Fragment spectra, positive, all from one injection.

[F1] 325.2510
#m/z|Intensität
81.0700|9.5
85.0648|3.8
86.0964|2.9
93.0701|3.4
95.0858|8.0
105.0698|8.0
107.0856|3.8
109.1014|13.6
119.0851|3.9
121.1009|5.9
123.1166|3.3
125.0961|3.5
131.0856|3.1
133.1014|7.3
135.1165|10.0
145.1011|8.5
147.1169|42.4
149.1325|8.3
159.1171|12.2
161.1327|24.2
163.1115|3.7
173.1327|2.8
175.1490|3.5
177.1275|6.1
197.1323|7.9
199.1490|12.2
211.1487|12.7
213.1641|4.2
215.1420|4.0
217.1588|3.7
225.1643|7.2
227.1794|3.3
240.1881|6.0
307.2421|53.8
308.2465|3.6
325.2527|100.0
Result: Ion formula C23H33O+; adduct and structure open. Eluted at 4.7 min.
Peak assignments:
81.0700 C6H9+
85.0648 C5H9O+
93.0701 C7H9+
95.0858 C7H11+
105.0698 C8H9+
107.0856 C8H11+
109.1014 C8H13+
119.0851 C9H11+
121.1009 C9H13+
123.1166 C9H15+
125.0961 C8H13O+
131.0856 C10H11+
133.1014 C10H13+
135.1165 C10H15+
145.1011 C11H13+
147.1169 C11H15+
149.1325 C11H17+
159.1171 C12H15+
161.1327 C12H17+
163.1115 C11H15O+
173.1327 C13H17+
175.1490 C13H19+
177.1275 C12H17O+
197.1323 C15H17+
199.1490 C15H19+
211.1487 C16H19+
213.1641 C16H21+
217.1588 C15H21O+
225.1643 C17H21+
227.1794 C17H23+ loss of C6H10O
240.1881 C18H24+•
307.2421 C23H31+ loss of H2O
325.2527 C23H33O+ (precursor)
Candidates, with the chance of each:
CC12CCC(O)CC1=CCC1C2CCC2(C)C1CC1CCCC(=O)C12 as [M+H-H2O]+ (0.06)
CC12CCC(O)CC1CCC1C2CCC23CC4CC4C(=O)C2CCC13 as [M+H-H2O]+ (0.05)
CC12CCC3C(C(=O)CC4CC(O)CCC43C)C1CCC2CCCC=O as [M+H-2H2O]+ (0.03)
something else (0.86)

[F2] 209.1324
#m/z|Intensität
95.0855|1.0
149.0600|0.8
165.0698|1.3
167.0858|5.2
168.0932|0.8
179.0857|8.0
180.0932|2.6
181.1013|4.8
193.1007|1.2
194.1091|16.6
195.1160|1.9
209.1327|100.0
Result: Ion formula C16H17+; adduct and structure open. Eluted at 4.6 min.
Peak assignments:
95.0855 C7H11+
165.0698 C13H9+ loss of C3H8
167.0858 C13H11+ loss of C3H6
179.0857 C14H11+ loss of C2H6
180.0932 C14H12+•
181.1013 C14H13+ loss of C2H4
193.1007 C15H13+ loss of CH4
194.1091 C15H14+•
209.1327 C16H17+ (precursor)

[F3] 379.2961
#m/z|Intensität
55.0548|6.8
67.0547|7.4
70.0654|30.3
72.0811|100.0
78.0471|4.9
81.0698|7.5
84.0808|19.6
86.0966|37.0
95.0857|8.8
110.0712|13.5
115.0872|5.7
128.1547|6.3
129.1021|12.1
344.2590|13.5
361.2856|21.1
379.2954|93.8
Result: Ion formula C22H39N2O3+; adduct and structure open. Eluted at 4.5 min.
Peak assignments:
55.0548 C4H7+
67.0547 C5H7+
70.0654 C4H8N+
72.0811 C4H10N+
81.0698 C6H9+
84.0808 C5H10N+
86.0966 C5H12N+
95.0857 C7H11+
115.0872 C5H11N2O+
344.2590 C22H34NO2+ loss of H2O + NH3
361.2856 C22H37N2O2+ loss of H2O
379.2954 C22H39N2O3+ (precursor)

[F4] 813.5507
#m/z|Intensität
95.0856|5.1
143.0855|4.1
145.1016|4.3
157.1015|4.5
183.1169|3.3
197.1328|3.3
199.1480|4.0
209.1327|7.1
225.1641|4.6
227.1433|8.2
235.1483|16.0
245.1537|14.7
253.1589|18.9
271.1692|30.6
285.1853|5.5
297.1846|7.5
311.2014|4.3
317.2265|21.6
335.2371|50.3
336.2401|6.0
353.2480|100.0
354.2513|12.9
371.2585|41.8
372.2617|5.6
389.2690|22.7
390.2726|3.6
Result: Ion formula C48H77O10+; adduct and structure open. Class: Steroids and steroid derivatives. Eluted at 4.6 min.
Peak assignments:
95.0856 C7H11+
143.0855 C11H11+
145.1016 C11H13+
157.1015 C12H13+
209.1327 C16H17+
225.1641 C17H21+
227.1433 C16H19O+
235.1483 C18H19+
245.1537 C16H21O2+
253.1589 C18H21O+
271.1692 C18H23O2+
285.1853 C19H25O2+
297.1846 C20H25O2+
311.2014 C21H27O2+
317.2265 C24H29+
335.2371 C24H31O+
353.2480 C24H33O2+
371.2585 C24H35O3+
389.2690 C24H37O4+
Candidates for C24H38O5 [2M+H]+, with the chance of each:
3-alpha-7-beta-12-keto, CC(CCC(=O)O)C1CCC2C3C(O)CC4CC(O)CCC4(C)C3CC(=O)C12C (0.30)
something else (0.70)

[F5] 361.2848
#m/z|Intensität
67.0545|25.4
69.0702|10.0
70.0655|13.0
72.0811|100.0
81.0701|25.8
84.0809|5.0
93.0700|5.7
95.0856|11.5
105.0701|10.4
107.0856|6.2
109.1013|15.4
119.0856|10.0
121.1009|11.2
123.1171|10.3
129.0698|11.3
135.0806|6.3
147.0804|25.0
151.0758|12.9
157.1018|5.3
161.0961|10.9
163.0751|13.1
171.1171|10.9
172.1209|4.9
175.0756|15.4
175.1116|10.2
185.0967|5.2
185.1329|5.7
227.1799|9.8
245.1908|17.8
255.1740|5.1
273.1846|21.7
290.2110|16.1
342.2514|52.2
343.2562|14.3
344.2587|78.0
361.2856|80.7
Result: Ion formula C22H37N2O2+; adduct and structure open. Eluted at 4.6 min.
Peak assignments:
67.0545 C5H7+
69.0702 C5H9+
70.0655 C4H8N+
72.0811 C4H10N+
81.0701 C6H9+
84.0809 C5H10N+
93.0700 C7H9+
95.0856 C7H11+
105.0701 C8H9+
107.0856 C8H11+
109.1013 C8H13+
119.0856 C9H11+
121.1009 C9H13+
123.1171 C9H15+
129.0698 C10H9+
135.0806 C9H11O+
147.0804 C10H11O+
151.0758 C9H11O2+
157.1018 C12H13+
161.0961 C11H13O+
163.0751 C10H11O2+
171.1171 C13H15+
175.0756 C11H11O2+
175.1116 C12H15O+
185.0967 C13H13O+
185.1329 C14H17+
227.1799 C17H23+
245.1908 C17H25O+
273.1846 C18H25O2+ loss of C4H12N2
290.2110 C18H28NO2+ loss of C4H9N
344.2587 C22H34NO2+ loss of NH3
361.2856 C22H37N2O2+ (precursor)

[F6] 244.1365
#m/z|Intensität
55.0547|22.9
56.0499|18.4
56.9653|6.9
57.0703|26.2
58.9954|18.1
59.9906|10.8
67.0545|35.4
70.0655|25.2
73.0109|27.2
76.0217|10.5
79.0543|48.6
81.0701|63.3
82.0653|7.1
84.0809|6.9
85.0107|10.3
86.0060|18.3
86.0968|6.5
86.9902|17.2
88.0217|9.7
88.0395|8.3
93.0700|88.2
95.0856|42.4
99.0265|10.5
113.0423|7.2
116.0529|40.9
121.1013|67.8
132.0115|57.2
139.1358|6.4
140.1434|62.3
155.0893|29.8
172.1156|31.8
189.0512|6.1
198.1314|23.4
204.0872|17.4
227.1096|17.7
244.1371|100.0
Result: Ion formula C12H22NO2S+; adduct and structure open. Class: Carboxylic acids and derivatives. Eluted at 4.1 min.
Peak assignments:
55.0547 C4H7+
56.0499 C3H6N+
57.0703 C4H9+
58.9954 C2H3S+
59.9906 CH2NS+
67.0545 C5H7+
70.0655 C4H8N+
73.0109 C3H5S+
76.0217 C2H6NS+
79.0543 C6H7+
81.0701 C6H9+
82.0653 C5H8N+
84.0809 C5H10N+
85.0107 C4H5S+
86.0060 C3H4NS+
86.0968 C5H12N+
86.9902 C3H3OS+
88.0217 C3H6NS+
88.0395 C3H6NO2+
93.0700 C7H9+
95.0856 C7H11+
99.0265 C5H7S+
113.0423 C6H9S+
116.0529 C5H10NS+
121.1013 C9H13+
132.0115 C4H6NO2S+
140.1434 C9H18N+
155.0893 C9H15S+ loss of C3H7NO2
172.1156 C9H18NS+ loss of C3H4O2
198.1314 C11H20NS+ loss of CH2O2
227.1096 C12H19O2S+ loss of NH3
244.1371 C12H22NO2S+ (precursor)

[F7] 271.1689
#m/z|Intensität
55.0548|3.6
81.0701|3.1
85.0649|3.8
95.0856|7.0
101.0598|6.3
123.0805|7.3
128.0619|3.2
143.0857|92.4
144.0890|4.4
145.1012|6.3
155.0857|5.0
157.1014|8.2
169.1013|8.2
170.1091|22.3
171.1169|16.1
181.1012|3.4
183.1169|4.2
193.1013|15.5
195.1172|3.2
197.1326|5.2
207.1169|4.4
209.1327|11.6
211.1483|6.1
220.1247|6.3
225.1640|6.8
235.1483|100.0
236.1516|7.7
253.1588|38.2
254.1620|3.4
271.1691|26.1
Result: Ion formula C18H23O2+; adduct and structure open. Eluted at 4.6 min.
Peak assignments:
95.0856 C7H11+
101.0598 C5H9O2+
123.0805 C8H11O+
143.0857 C11H11+
145.1012 C11H13+
155.0857 C12H11+
157.1014 C12H13+
169.1013 C13H13+
170.1091 C13H14+•
171.1169 C13H15+
183.1169 C14H15+ loss of C4H8O2
193.1013 C15H13+ loss of C3H10O2
197.1326 C15H17+ loss of C3H6O2
207.1169 C16H15+ loss of C2H8O2
209.1327 C16H17+ loss of C2H6O2
211.1483 C16H19+ loss of C2H4O2
225.1640 C17H21+ loss of CH2O2
235.1483 C18H19+ loss of 2 H2O
253.1588 C18H21O+ loss of H2O
271.1691 C18H23O2+ (precursor)

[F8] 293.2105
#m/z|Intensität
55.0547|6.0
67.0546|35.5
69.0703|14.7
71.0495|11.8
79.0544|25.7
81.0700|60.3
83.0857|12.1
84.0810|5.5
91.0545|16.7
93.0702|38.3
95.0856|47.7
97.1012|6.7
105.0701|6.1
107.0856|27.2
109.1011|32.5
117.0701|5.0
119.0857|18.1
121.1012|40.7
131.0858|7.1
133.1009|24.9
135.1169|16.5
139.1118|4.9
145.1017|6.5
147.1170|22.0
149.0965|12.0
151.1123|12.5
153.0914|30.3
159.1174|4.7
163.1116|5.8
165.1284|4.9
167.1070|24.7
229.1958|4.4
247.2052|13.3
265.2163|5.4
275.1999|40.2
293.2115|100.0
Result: Ion formula C18H29O3+; adduct and structure open. Class: Fatty Acyls. Eluted at 4.3 min.
Peak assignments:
55.0547 C4H7+
67.0546 C5H7+
69.0703 C5H9+
71.0495 C4H7O+
79.0544 C6H7+
81.0700 C6H9+
83.0857 C6H11+
91.0545 C7H7+
93.0702 C7H9+
95.0856 C7H11+
97.1012 C7H13+
105.0701 C8H9+
107.0856 C8H11+
109.1011 C8H13+
117.0701 C9H9+
119.0857 C9H11+
121.1012 C9H13+
131.0858 C10H11+
133.1009 C10H13+
135.1169 C10H15+
139.1118 C9H15O+
145.1017 C11H13+
147.1170 C11H15+
149.0965 C10H13O+
151.1123 C10H15O+
153.0914 C9H13O2+
159.1174 C12H15+
163.1116 C11H15O+
165.1284 C11H17O+
167.1070 C10H15O2+
229.1958 C17H25+ loss of CH2O2 + H2O
247.2052 C17H27O+ loss of CH2O2
265.2163 C17H29O2+ loss of CO
275.1999 C18H27O2+ loss of H2O
293.2115 C18H29O3+ (precursor)

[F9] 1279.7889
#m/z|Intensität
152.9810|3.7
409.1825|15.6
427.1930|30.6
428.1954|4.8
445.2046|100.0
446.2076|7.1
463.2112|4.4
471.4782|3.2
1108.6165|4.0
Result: Unassigned. Eluted at 4.7 min.

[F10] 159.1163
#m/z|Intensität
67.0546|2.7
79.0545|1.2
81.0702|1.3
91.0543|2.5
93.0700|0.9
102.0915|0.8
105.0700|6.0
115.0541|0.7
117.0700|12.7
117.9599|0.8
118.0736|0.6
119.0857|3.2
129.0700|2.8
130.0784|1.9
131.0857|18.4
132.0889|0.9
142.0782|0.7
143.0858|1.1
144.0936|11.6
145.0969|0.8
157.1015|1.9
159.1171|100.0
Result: Ion formula C12H15+; adduct and structure open. Eluted at 4.7 min.
Peak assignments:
67.0546 C5H7+ loss of C7H8
79.0545 C6H7+ loss of C6H8
81.0702 C6H9+ loss of C6H6
91.0543 C7H7+ loss of C5H8
93.0700 C7H9+ loss of C5H6
105.0700 C8H9+ loss of C4H6
117.0700 C9H9+ loss of C3H6
119.0857 C9H11+ loss of C3H4
129.0700 C10H9+ loss of C2H6
130.0784 C10H10+•
131.0857 C10H11+ loss of C2H4
143.0858 C11H11+ loss of CH4
144.0936 C11H12+•
159.1171 C12H15+ (precursor)

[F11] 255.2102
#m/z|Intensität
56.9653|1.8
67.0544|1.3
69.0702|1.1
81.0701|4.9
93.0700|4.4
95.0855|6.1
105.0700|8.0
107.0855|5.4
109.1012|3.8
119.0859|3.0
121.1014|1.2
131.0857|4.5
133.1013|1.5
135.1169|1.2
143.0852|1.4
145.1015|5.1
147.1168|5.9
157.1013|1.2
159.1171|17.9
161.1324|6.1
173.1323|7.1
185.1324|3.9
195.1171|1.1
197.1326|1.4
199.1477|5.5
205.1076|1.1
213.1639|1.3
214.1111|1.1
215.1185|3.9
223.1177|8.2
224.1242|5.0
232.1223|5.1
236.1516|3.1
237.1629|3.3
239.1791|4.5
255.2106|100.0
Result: Ion formula C19H27+; adduct and structure open. Eluted at 4.6 min.
Peak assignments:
67.0544 C5H7+
69.0702 C5H9+
81.0701 C6H9+
93.0700 C7H9+
95.0855 C7H11+
105.0700 C8H9+
107.0855 C8H11+
109.1012 C8H13+
119.0859 C9H11+
121.1014 C9H13+
131.0857 C10H11+
133.1013 C10H13+
135.1169 C10H15+
143.0852 C11H11+
145.1015 C11H13+
147.1168 C11H15+
157.1013 C12H13+ loss of C7H14
159.1171 C12H15+ loss of C7H12
161.1324 C12H17+ loss of C7H10
173.1323 C13H17+ loss of C6H10
185.1324 C14H17+ loss of C5H10
197.1326 C15H17+ loss of C4H10
199.1477 C15H19+ loss of C4H8
213.1639 C16H21+ loss of C3H6
239.1791 C18H23+ loss of CH4
255.2106 C19H27+ (precursor)
Candidates, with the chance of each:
Androsterone, CC12CCC3C(CCC4CC(O)CCC43C)C1CCC2=O as [M+H-2H2O]+ (0.17)
CC12CCCC1C1=CC=C3C=CCCC3(C)C1CC2 as [M+H]+ (0.16)
something else (0.67)

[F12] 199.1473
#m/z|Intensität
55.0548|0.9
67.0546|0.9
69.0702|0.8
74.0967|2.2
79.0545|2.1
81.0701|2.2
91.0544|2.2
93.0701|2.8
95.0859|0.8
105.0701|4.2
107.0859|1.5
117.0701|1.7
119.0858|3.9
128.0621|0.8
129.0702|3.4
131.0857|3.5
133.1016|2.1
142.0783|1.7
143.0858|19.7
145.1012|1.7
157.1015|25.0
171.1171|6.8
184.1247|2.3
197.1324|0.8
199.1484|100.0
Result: Ion formula C15H19+; adduct and structure open. Eluted at 4.7 min.
Peak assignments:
79.0545 C6H7+
81.0701 C6H9+
91.0544 C7H7+
93.0701 C7H9+
105.0701 C8H9+ loss of C7H10
107.0859 C8H11+ loss of C7H8
117.0701 C9H9+ loss of C6H10
119.0858 C9H11+ loss of C6H8
129.0702 C10H9+ loss of C5H10
131.0857 C10H11+ loss of C5H8
133.1016 C10H13+ loss of C5H6
143.0858 C11H11+ loss of C4H8
145.1012 C11H13+ loss of C4H6
157.1015 C12H13+ loss of C3H6
171.1171 C13H15+ loss of C2H4
199.1484 C15H19+ (precursor)

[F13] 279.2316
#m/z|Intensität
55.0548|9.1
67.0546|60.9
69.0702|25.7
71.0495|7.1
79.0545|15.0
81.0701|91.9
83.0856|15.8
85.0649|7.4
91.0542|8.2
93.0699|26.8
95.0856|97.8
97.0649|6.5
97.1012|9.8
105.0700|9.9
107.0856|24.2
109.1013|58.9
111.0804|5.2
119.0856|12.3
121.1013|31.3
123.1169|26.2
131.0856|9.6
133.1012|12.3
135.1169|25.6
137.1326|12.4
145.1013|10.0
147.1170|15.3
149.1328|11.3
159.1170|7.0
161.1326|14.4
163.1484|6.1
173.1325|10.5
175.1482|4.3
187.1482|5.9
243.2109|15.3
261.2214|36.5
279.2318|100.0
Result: Ion formula C18H31O2+; adduct and structure open. Class: Fatty Acyls. Eluted at 4.3 min.
Peak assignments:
55.0548 C4H7+
67.0546 C5H7+
69.0702 C5H9+
71.0495 C4H7O+
79.0545 C6H7+
81.0701 C6H9+
83.0856 C6H11+
85.0649 C5H9O+
91.0542 C7H7+
93.0699 C7H9+
95.0856 C7H11+
97.0649 C6H9O+
97.1012 C7H13+
105.0700 C8H9+
107.0856 C8H11+
109.1013 C8H13+
111.0804 C7H11O+
119.0856 C9H11+
121.1013 C9H13+
123.1169 C9H15+
131.0856 C10H11+
133.1012 C10H13+
135.1169 C10H15+
137.1326 C10H17+
145.1013 C11H13+
147.1170 C11H15+
149.1328 C11H17+
161.1326 C12H17+
163.1484 C12H19+
175.1482 C13H19+
243.2109 C18H27+ loss of 2 H2O
261.2214 C18H29O+ loss of H2O
279.2318 C18H31O2+ (precursor)

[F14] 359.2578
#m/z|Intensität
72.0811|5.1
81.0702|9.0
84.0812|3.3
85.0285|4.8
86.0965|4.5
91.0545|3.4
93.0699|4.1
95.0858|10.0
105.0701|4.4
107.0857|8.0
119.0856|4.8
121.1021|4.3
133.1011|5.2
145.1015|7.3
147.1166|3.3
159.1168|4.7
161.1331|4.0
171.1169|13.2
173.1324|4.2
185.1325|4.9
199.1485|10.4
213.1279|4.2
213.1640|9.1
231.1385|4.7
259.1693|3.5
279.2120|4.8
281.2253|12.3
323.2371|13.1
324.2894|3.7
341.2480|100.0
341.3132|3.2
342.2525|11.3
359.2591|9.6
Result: Ion formula C23H35O3+; adduct and structure open. Class: Steroids and steroid derivatives. Eluted at 4.6 min.
Peak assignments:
81.0702 C6H9+
85.0285 C4H5O2+
93.0699 C7H9+
95.0858 C7H11+
105.0701 C8H9+
107.0857 C8H11+
119.0856 C9H11+
121.1021 C9H13+
133.1011 C10H13+
145.1015 C11H13+
159.1168 C12H15+
161.1331 C12H17+
171.1169 C13H15+
173.1324 C13H17+
185.1325 C14H17+
199.1485 C15H19+
213.1279 C15H17O+
213.1640 C16H21+
231.1385 C15H19O2+
323.2371 C23H31O+ loss of 2 H2O
341.2480 C23H33O2+ loss of H2O
359.2591 C23H35O3+ (precursor)

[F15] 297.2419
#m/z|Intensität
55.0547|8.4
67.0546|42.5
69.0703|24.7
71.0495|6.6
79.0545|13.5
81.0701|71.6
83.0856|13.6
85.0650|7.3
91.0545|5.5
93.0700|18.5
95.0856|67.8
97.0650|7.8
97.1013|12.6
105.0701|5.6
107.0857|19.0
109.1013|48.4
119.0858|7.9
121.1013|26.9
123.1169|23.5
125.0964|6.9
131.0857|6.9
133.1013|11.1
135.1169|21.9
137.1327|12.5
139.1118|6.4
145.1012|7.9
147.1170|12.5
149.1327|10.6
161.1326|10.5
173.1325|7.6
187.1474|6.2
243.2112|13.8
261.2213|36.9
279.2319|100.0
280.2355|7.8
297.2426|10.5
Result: Ion formula C18H33O3+; adduct and structure open. Eluted at 4.3 min.
Peak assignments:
55.0547 C4H7+
67.0546 C5H7+
69.0703 C5H9+
71.0495 C4H7O+
79.0545 C6H7+
81.0701 C6H9+
83.0856 C6H11+
85.0650 C5H9O+
91.0545 C7H7+
93.0700 C7H9+
95.0856 C7H11+
97.0650 C6H9O+
97.1013 C7H13+
105.0701 C8H9+
107.0857 C8H11+
109.1013 C8H13+
119.0858 C9H11+
121.1013 C9H13+
123.1169 C9H15+
125.0964 C8H13O+
131.0857 C10H11+
133.1013 C10H13+
135.1169 C10H15+
137.1327 C10H17+
139.1118 C9H15O+
145.1012 C11H13+
147.1170 C11H15+
149.1327 C11H17+
161.1326 C12H17+
243.2112 C18H27+ loss of 3 H2O
261.2213 C18H29O+ loss of 2 H2O
279.2319 C18H31O2+ loss of H2O
297.2426 C18H33O3+ (precursor)

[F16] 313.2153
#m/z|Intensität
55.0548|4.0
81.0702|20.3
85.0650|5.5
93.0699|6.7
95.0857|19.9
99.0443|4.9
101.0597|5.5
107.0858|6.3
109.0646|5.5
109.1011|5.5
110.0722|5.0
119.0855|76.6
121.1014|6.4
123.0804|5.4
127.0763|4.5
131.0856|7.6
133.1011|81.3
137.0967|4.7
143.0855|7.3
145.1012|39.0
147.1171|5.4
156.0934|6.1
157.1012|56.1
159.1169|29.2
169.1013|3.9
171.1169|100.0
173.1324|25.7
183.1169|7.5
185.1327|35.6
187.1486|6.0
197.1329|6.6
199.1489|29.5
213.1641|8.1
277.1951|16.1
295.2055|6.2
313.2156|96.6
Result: Best ion formula, uncertain: C21H29O2+. Eluted at 4.5 min.
Peak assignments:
81.0702 C6H9+
85.0650 C5H9O+
93.0699 C7H9+
95.0857 C7H11+
99.0443 C5H7O2+
101.0597 C5H9O2+
107.0858 C8H11+
109.0646 C7H9O+
109.1011 C8H13+
119.0855 C9H11+
121.1014 C9H13+
123.0804 C8H11O+
127.0763 C7H11O2+
131.0856 C10H11+
133.1011 C10H13+
137.0967 C9H13O+
143.0855 C11H11+
145.1012 C11H13+
147.1171 C11H15+
157.1012 C12H13+
159.1169 C12H15+
171.1169 C13H15+
173.1324 C13H17+
183.1169 C14H15+
185.1327 C14H17+
187.1486 C14H19+
197.1329 C15H17+
199.1489 C15H19+
213.1641 C16H21+
277.1951 C21H25+ loss of 2 H2O
295.2055 C21H27O+ loss of H2O
313.2156 C21H29O2+ (precursor)

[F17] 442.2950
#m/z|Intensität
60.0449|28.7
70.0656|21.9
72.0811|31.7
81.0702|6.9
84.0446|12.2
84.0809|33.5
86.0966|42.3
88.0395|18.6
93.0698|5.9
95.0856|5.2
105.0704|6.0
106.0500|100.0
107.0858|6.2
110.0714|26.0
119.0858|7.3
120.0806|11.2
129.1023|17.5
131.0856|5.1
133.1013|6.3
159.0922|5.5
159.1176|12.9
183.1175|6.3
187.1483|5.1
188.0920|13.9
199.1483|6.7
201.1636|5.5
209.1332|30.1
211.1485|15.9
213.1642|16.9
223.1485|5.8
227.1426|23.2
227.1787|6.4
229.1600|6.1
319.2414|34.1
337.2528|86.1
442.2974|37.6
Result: Likely formula C27H43NO6 ([M+H-2H2O]+, ion C27H40NO4+). Class: Steroids and steroid derivatives. Eluted at 4.3 min.
Peak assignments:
60.0449 C2H6NO+
70.0656 C4H8N+
72.0811 C4H10N+
81.0702 C6H9+
84.0446 C4H6NO+
84.0809 C5H10N+
86.0966 C5H12N+
88.0395 C3H6NO2+
93.0698 C7H9+
95.0856 C7H11+
105.0704 C8H9+
106.0500 C3H8NO3+
107.0858 C8H11+
119.0858 C9H11+
120.0806 C8H10N+
131.0856 C10H11+
133.1013 C10H13+
159.1176 C12H15+
183.1175 C14H15+
187.1483 C14H19+
188.0920 C8H14NO4+
199.1483 C15H19+
201.1636 C15H21+
209.1332 C16H17+
211.1485 C16H19+
213.1642 C16H21+
223.1485 C17H19+
227.1426 C16H19O+
227.1787 C17H23+
319.2414 C24H31+
337.2528 C24H33O+
442.2974 C27H40NO4+ (precursor)
Candidates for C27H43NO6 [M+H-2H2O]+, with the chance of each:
CC(CCC(=O)NC(CO)C(=O)O)C1CCC2=C3CCC4CC(O)CCC4(C)C3CC(O)C21C (in silico) (0.15)
something else (0.85)

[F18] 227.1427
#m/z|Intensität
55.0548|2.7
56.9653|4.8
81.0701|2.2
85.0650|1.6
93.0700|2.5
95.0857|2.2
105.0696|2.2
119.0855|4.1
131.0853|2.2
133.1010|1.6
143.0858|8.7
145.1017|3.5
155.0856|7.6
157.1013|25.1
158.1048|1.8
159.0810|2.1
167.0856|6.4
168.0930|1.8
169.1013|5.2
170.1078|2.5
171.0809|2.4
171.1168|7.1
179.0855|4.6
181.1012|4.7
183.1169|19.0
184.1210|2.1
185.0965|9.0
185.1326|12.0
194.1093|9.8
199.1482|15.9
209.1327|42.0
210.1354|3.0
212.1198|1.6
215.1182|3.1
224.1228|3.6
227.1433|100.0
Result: Ion formula C16H19O+; adduct and structure open. Eluted at 4.6 min.
Peak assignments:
55.0548 C4H7+
81.0701 C6H9+
93.0700 C7H9+
95.0857 C7H11+
105.0696 C8H9+
119.0855 C9H11+
131.0853 C10H11+ loss of C6H8O
143.0858 C11H11+ loss of C5H8O
145.1017 C11H13+ loss of C5H6O
155.0856 C12H11+ loss of C4H8O
157.1013 C12H13+ loss of C4H6O
159.0810 C11H11O+ loss of C5H8
167.0856 C13H11+ loss of C3H8O
169.1013 C13H13+ loss of C3H6O
171.0809 C12H11O+ loss of C4H8
171.1168 C13H15+ loss of C3H4O
179.0855 C14H11+ loss of C2H8O
181.1012 C14H13+ loss of C2H6O
183.1169 C14H15+ loss of C2H4O
185.0965 C13H13O+ loss of C3H6
185.1326 C14H17+ loss of C2H2O
194.1093 C15H14+•
199.1482 C15H19+ loss of CO
209.1327 C16H17+ loss of H2O
227.1433 C16H19O+ (precursor)

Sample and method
Species: Mus musculus
MS platform: Q Exactive
Preparation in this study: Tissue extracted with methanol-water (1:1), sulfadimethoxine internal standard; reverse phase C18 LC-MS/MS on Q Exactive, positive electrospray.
Sample metadata: extract: methanol-water (1:1); method: reverse phase C18, positive ESI, Q Exactive
Study: ABX 3D Mouse Plates 1-16
